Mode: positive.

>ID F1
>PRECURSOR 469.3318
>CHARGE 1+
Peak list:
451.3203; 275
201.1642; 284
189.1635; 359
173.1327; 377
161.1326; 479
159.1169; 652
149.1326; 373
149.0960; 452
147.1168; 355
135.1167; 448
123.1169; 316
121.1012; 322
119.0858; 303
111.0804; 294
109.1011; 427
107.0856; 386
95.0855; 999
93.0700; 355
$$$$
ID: Ion formula C30H45O4+; adduct and structure open. Likely class: Prenol lipids. Retention 321 s.
Assigned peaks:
  93.0700 C7H9+
  95.0855 C7H11+
  107.0856 C8H11+
  109.1011 C8H13+
  111.0804 C7H11O+
  119.0858 C9H11+
  121.1012 C9H13+
  123.1169 C9H15+
  135.1167 C10H15+
  147.1168 C11H15+
  149.0960 C10H13O+
  149.1326 C11H17+
  159.1169 C12H15+
  161.1326 C12H17+
  173.1327 C13H17+
  189.1635 C14H21+
  201.1642 C15H21+
  451.3203 C30H43O3+ loss of H2O

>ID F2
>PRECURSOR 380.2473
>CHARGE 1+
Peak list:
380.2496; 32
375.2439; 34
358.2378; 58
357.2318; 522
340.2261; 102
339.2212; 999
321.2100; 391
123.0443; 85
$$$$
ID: Unknown. Retention 416 s.

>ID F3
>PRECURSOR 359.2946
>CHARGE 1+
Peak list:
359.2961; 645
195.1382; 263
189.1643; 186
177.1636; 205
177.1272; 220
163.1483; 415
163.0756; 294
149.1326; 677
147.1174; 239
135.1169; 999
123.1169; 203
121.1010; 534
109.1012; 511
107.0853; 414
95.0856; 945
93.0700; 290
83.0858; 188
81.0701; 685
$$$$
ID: [M+H-H2O]+, C24H40O3, CC(CCC(=O)O)C1CCC2C3CCC4CC(O)CCC4(C)C3CCC12C, Lithocholic acid [level 2]. Class: Lipids and lipid-like molecules / Steroids and steroid derivatives. Retention 401 s.
Assigned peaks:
  81.0701 C6H9+
  83.0858 C6H11+
  93.0700 C7H9+
  95.0856 C7H11+
  107.0853 C8H11+
  109.1012 C8H13+
  121.1010 C9H13+
  123.1169 C9H15+
  135.1169 C10H15+
  147.1174 C11H15+
  149.1326 C11H17+
  163.1483 C12H19+
  177.1272 C12H17O+
  177.1636 C13H21+
  189.1643 C14H21+
  195.1382 C12H19O2+
  359.2961 C24H39O2+ precursor

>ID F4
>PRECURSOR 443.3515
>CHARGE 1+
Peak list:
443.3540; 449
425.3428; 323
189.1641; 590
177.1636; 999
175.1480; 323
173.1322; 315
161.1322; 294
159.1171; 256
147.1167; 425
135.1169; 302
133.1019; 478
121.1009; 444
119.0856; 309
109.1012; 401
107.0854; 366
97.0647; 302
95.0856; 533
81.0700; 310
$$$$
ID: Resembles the [M+H]+ spectrum of a known compound (CC(=CCCC(C)C1CCC2(C)C3=CCC4C(C)(C)C(=O)CCC4(C)C3CCC12C)C(=O)O, m/z 455.3520); the precursor differs by -C. So [M+H]+ of C29H46O3. Treat the relationship as a lead only. Retention 363 s.
Assigned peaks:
  81.0700 C6H9+
  95.0856 C7H11+
  107.0854 C8H11+
  109.1012 C8H13+
  119.0856 C9H11+
  121.1009 C9H13+
  133.1019 C10H13+
  135.1169 C10H15+
  147.1167 C11H15+
  159.1171 C12H15+
  161.1322 C12H17+
  173.1322 C13H17+
  175.1480 C13H19+
  177.1636 C13H21+
  189.1641 C14H21+
  425.3428 C29H45O2+ loss of H2O
  443.3540 C29H47O3+ precursor

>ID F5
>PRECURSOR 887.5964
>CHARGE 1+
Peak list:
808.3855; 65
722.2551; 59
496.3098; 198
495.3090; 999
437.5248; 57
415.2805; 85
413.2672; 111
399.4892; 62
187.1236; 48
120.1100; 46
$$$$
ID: Unknown. Retention 345 s.

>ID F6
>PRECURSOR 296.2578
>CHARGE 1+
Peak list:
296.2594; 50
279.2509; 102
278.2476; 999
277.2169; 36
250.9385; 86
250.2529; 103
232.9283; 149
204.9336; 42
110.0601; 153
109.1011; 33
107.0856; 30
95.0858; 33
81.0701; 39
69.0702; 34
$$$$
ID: Ion formula C18H34NO2+; adduct and structure open. Retention 400 s.
Assigned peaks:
  110.0601 C6H8NO+
  250.2529 C17H32N+ loss of CH2O2
  278.2476 C18H32NO+ loss of H2O
  296.2594 C18H34NO2+ precursor

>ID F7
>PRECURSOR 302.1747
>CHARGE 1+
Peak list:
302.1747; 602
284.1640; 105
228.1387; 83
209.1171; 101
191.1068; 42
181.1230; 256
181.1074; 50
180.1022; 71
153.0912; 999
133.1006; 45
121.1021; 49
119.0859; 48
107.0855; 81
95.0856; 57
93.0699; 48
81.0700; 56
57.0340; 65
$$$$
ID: Ion formula C18H24NO3+; adduct and structure open. Retention 322 s.
Assigned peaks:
  57.0340 C3H5O+
  81.0700 C6H9+
  93.0699 C7H9+
  95.0856 C7H11+
  107.0855 C8H11+
  119.0859 C9H11+
  121.1021 C9H13+
  133.1006 C10H13+
  153.0912 C9H13O2+
  180.1022 C10H14NO2+
  181.1230 C11H17O2+
  191.1068 C12H15O2+
  209.1171 C12H17O3+ loss of C6H7N
  228.1387 C15H18NO+ loss of C3H6O2
  284.1640 C18H22NO2+ loss of H2O
  302.1747 C18H24NO3+ precursor

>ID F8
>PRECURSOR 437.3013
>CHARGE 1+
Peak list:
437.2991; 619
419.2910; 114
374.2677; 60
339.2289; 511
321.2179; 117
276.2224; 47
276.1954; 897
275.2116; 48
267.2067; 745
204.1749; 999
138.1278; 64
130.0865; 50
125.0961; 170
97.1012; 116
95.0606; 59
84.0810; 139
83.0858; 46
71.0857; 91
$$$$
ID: Tentative composition C24H41N2O5+. Retention 295 s.
Assigned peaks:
  71.0857 C5H11+
  83.0858 C6H11+
  84.0810 C5H10N+
  95.0606 C5H7N2+
  97.1012 C7H13+
  125.0961 C8H13O+
  130.0865 C6H12NO2+
  138.1278 C9H16N+
  204.1749 C14H22N+
  267.2067 C15H27N2O2+
  275.2116 C17H27N2O+
  276.1954 C17H26NO2+
  321.2179 C18H29N2O3+
  339.2289 C18H31N2O4+ loss of C6H10O
  374.2677 C23H36NO3+ loss of CH5NO2
  419.2910 C24H39N2O4+ loss of H2O
  437.2991 C24H41N2O5+ precursor

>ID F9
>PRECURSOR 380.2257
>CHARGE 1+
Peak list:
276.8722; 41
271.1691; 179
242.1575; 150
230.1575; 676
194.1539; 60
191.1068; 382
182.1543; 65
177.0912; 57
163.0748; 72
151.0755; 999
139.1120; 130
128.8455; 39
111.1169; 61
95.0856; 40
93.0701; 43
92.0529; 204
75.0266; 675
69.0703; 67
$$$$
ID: Ion C21H34NO3S+, likely [M+H]+ of C21H33NO3S; structure open. Likely class: Benzopyrans. Retention 321 s.
Assigned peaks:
  69.0703 C5H9+
  75.0266 C3H7S+
  92.0529 C3H10NS+
  93.0701 C7H9+
  111.1169 C8H15+
  139.1120 C9H15O+
  151.0755 C9H11O2+
  163.0748 C10H11O2+
  177.0912 C11H13O2+
  182.1543 C11H20NO+
  191.1068 C12H15O2+
  194.1539 C12H20NO+
  230.1575 C12H24NOS+
  242.1575 C13H24NOS+
  271.1691 C18H23O2+
Chance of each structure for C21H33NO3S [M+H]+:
  0.21 CSCCNC(=O)C(C)CCCC1(C)CCc2cc(O)c(C)c(C)c2O1 (in silico)
  0.79 other

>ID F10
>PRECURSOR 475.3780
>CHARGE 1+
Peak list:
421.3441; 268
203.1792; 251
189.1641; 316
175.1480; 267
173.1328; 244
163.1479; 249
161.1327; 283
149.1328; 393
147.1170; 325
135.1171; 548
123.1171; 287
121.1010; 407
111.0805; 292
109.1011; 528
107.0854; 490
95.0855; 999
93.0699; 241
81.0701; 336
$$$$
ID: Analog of Soyaspongenol C (CC1(C)C=CC2(C)CCC3(C)C(=CCC4C5(C)CCC(O)C(C)(CO)C5CCC43C)C2C1); mass difference +34.0055, +H2O2. Likely C30H50O4, observed as [M+H]+. Most simply two hydroxyls across a double bond, position undetermined. The formula is firmer than the structure. Retention 366 s.
Assigned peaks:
  81.0701 C6H9+
  93.0699 C7H9+
  95.0855 C7H11+
  107.0854 C8H11+
  109.1011 C8H13+
  111.0805 C7H11O+
  121.1010 C9H13+
  123.1171 C9H15+
  135.1171 C10H15+
  147.1170 C11H15+
  149.1328 C11H17+
  161.1327 C12H17+
  163.1479 C12H19+
  173.1328 C13H17+
  175.1480 C13H19+
  189.1641 C14H21+
  203.1792 C15H23+

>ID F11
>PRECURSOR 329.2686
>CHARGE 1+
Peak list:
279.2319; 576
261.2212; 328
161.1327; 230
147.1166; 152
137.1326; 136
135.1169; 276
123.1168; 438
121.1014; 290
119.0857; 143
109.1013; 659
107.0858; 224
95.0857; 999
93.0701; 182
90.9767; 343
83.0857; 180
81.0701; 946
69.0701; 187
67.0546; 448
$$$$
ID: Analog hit: FA 18:1;O2 | [M+H]+ | delta +14.0157 | +CH2. Likely C19H36O4, observed as [M+H]+. The formula is firmer than the structure. Retention 372 s.
Assigned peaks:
  67.0546 C5H7+
  69.0701 C5H9+
  81.0701 C6H9+
  83.0857 C6H11+
  93.0701 C7H9+
  95.0857 C7H11+
  107.0858 C8H11+
  109.1013 C8H13+
  119.0857 C9H11+
  121.1014 C9H13+
  123.1168 C9H15+
  135.1169 C10H15+
  137.1326 C10H17+
  147.1166 C11H15+
  161.1327 C12H17+
  261.2212 C18H29O+ loss of CH8O3
  279.2319 C18H31O2+ loss of CH6O2

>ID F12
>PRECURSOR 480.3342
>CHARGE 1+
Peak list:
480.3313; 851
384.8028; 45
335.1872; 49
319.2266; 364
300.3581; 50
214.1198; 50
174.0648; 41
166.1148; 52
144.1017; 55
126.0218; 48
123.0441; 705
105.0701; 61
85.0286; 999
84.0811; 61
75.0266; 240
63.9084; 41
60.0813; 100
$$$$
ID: [M+H]+ of CAR 20:4;O2, C27H45NO6 (rule-based lipid annotation). Retention 302 s.
Assigned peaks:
  60.0813 C3H10N+
  84.0811 C5H10N+
  85.0286 C4H5O2+
  105.0701 C8H9+
  123.0441 C7H7O2+
  144.1017 C7H14NO2+
  319.2266 C20H31O3+
  335.1872 C19H27O5+
  480.3313 C27H46NO6+ precursor

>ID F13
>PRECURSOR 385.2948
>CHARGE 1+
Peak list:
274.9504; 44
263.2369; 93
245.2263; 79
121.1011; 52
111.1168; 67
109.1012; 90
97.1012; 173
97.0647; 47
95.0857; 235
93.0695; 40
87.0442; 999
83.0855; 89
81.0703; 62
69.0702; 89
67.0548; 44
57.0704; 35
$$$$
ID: Ion C22H41O5+, likely [M+H]+ of C22H40O5; structure open. Retention 404 s.
Assigned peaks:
  67.0548 C5H7+
  69.0702 C5H9+
  81.0703 C6H9+
  83.0855 C6H11+
  87.0442 C4H7O2+
  95.0857 C7H11+
  97.0647 C6H9O+
  97.1012 C7H13+
  109.1012 C8H13+
  111.1168 C8H15+
  121.1011 C9H13+
  263.2369 C18H31O+

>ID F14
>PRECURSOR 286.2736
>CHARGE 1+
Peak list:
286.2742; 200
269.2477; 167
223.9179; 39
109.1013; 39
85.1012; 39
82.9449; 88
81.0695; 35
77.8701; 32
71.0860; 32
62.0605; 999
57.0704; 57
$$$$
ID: Putatively Pentadecanoyl Ethanolamide (C17H35NO2, [M+H]+): CCCCCCCCCCCCCCC(=O)NCCO Chain isomers are possible. Compound class: Organic nitrogen compounds > Organonitrogen compounds. Retention 404 s.
Assigned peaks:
  57.0704 C4H9+
  62.0605 C2H8NO+
  71.0860 C5H11+
  81.0695 C6H9+
  85.1012 C6H13+
  109.1013 C8H13+
  269.2477 C17H33O2+ loss of NH3
  286.2742 C17H36NO2+ precursor

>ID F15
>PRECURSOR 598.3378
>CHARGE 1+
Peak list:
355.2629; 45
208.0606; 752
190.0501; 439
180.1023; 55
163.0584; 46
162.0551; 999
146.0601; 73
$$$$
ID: Unassigned. Retention 311 s.

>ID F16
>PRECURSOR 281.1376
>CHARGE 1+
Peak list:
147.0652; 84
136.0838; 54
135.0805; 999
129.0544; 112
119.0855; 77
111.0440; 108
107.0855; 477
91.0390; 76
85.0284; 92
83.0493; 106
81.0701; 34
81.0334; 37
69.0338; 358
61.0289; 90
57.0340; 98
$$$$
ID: Ion formula C15H21O5+; adduct and structure open. Retention 332 s.
Assigned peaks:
  57.0340 C3H5O+
  61.0289 C2H5O2+
  69.0338 C4H5O+
  83.0493 C5H7O+
  85.0284 C4H5O2+
  91.0390 C3H7O3+
  107.0855 C8H11+
  111.0440 C6H7O2+
  119.0855 C9H11+
  129.0544 C6H9O3+
  135.0805 C9H11O+
  147.0652 C6H11O4+
Chance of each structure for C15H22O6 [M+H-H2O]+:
  0.27 Cc1ccc(C2OC(CO)C(O)C(C(O)CO)O2)cc1C
  0.09 Cc1ccc(C2OCC(O)C(C(O)C(O)CO)O2)cc1C
  0.07 Cc1ccc(C2OCC(O)C(C(O)C(O)CO)O2)c(C)c1
  0.57 other

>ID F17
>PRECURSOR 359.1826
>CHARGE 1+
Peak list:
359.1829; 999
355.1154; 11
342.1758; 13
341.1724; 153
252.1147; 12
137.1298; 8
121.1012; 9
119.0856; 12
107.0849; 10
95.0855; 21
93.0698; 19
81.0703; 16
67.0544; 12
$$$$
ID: Ion C19H28NaO5+, likely [M+Na]+ of C19H28O5; structure open. Retention 294 s.
Assigned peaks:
  67.0544 C5H7+
  81.0703 C6H9+
  93.0698 C7H9+
  95.0855 C7H11+
  107.0849 C8H11+
  119.0856 C9H11+
  121.1012 C9H13+
  341.1724 C19H26NaO4+ loss of H2O
  359.1829 C19H28NaO5+ precursor

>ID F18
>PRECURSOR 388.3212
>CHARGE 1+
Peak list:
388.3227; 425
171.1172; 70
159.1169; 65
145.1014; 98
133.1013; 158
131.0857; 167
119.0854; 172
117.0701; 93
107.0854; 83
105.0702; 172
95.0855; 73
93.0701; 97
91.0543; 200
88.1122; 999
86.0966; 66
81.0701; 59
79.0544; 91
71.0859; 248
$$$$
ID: Tentative composition C25H42NO2+. Retention 398 s.
Assigned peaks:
  71.0859 C5H11+
  79.0544 C6H7+
  81.0701 C6H9+
  86.0966 C5H12N+
  88.1122 C5H14N+
  91.0543 C7H7+
  93.0701 C7H9+
  95.0855 C7H11+
  105.0702 C8H9+
  107.0854 C8H11+
  117.0701 C9H9+
  119.0854 C9H11+
  131.0857 C10H11+
  133.1013 C10H13+
  145.1014 C11H13+
  159.1169 C12H15+
  171.1172 C13H15+
  388.3227 C25H42NO2+ precursor

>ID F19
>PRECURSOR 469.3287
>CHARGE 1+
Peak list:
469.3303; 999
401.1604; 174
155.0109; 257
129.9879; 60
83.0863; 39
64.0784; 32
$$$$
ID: Unknown. Retention 393 s.

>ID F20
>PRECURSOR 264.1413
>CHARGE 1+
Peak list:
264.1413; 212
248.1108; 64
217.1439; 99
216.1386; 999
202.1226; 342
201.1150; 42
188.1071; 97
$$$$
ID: Ion C15H22NOS+; neutral C15H21NOS, RDBE 6; structure open. Retention 336 s.
Assigned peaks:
  188.1071 C12H14NO+ loss of C3H8S
  202.1226 C13H16NO+ loss of C2H6S
  216.1386 C14H18NO+ loss of CH4S
  248.1108 C14H18NOS+ loss of CH4
  264.1413 C15H22NOS+ precursor

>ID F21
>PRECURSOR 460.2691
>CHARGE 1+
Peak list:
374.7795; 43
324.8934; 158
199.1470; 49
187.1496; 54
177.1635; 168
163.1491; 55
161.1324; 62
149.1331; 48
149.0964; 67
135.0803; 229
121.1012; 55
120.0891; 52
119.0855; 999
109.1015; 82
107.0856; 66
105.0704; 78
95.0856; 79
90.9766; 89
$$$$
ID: Ion formula C26H38NO6+; adduct and structure open. Retention 362 s.
Assigned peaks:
  95.0856 C7H11+
  105.0704 C8H9+
  107.0856 C8H11+
  109.1015 C8H13+
  119.0855 C9H11+
  121.1012 C9H13+
  135.0803 C9H11O+
  149.0964 C10H13O+
  149.1331 C11H17+
  161.1324 C12H17+
  163.1491 C12H19+
  177.1635 C13H21+

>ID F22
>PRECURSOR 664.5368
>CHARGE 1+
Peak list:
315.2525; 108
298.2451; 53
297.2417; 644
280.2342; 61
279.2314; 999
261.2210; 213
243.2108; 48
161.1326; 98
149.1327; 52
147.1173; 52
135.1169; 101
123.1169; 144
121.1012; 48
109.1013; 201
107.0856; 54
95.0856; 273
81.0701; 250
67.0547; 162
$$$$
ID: Ion C36H74NO9+, likely [M+NH4]+ of C36H70O9; structure open. Likely class: Fatty Acyls. Retention 343 s.
Assigned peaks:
  67.0547 C5H7+
  81.0701 C6H9+
  95.0856 C7H11+
  107.0856 C8H11+
  109.1013 C8H13+
  121.1012 C9H13+
  123.1169 C9H15+
  135.1169 C10H15+
  147.1173 C11H15+
  149.1327 C11H17+
  161.1326 C12H17+
  243.2108 C18H27+
  261.2210 C18H29O+
  279.2314 C18H31O2+
  297.2417 C18H33O3+
  315.2525 C18H35O4+

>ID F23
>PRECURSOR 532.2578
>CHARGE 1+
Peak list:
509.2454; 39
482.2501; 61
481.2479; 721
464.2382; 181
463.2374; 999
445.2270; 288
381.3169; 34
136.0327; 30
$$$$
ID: No annotation. Retention 292 s.

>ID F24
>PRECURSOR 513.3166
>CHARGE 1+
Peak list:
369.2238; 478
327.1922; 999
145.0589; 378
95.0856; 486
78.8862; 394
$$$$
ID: Not annotated. Retention 313 s.

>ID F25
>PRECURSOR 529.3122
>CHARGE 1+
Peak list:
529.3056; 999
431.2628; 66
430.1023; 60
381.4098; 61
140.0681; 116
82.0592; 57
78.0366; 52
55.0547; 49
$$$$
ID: Not annotated. Retention 313 s.

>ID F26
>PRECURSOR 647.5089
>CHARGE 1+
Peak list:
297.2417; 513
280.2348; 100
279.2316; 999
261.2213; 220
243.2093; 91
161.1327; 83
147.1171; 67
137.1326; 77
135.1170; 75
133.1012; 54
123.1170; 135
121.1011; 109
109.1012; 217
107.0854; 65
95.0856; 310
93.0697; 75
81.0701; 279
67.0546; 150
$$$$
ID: Ion formula C36H71O9+; adduct and structure open. This ion alone may not settle the call. Retention 343 s.
Assigned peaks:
  67.0546 C5H7+
  81.0701 C6H9+
  93.0697 C7H9+
  95.0856 C7H11+
  107.0854 C8H11+
  109.1012 C8H13+
  121.1011 C9H13+
  123.1170 C9H15+
  133.1012 C10H13+
  135.1170 C10H15+
  137.1326 C10H17+
  147.1171 C11H15+
  161.1327 C12H17+
  261.2213 C18H29O+
  279.2316 C18H31O2+
  297.2417 C18H33O3+

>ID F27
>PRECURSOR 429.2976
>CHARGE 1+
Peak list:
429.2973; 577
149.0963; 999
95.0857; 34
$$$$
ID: Ion formula C25H42NaO4+; adduct and structure open. This ion alone may not settle the call. Retention 402 s.
Assigned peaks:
  149.0963 C10H13O+
  429.2973 C25H42NaO4+ precursor

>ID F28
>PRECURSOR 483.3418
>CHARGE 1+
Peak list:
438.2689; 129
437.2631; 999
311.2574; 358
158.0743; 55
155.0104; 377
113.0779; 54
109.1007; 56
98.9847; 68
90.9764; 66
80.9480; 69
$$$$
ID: No confident match or formula. Retention 361 s.

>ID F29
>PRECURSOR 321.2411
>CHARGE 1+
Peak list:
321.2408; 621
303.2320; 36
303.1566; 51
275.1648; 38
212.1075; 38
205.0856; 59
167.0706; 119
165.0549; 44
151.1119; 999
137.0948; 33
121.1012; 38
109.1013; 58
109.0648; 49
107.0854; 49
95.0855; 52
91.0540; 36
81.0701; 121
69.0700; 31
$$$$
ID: Ion formula C20H33O3+; adduct and structure open. Retention 289 s.
Assigned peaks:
  81.0701 C6H9+
  95.0855 C7H11+
  107.0854 C8H11+
  109.0648 C7H9O+
  109.1013 C8H13+
  151.1119 C10H15O+
  165.0549 C9H9O3+
  167.0706 C9H11O3+
  321.2408 C20H33O3+ precursor
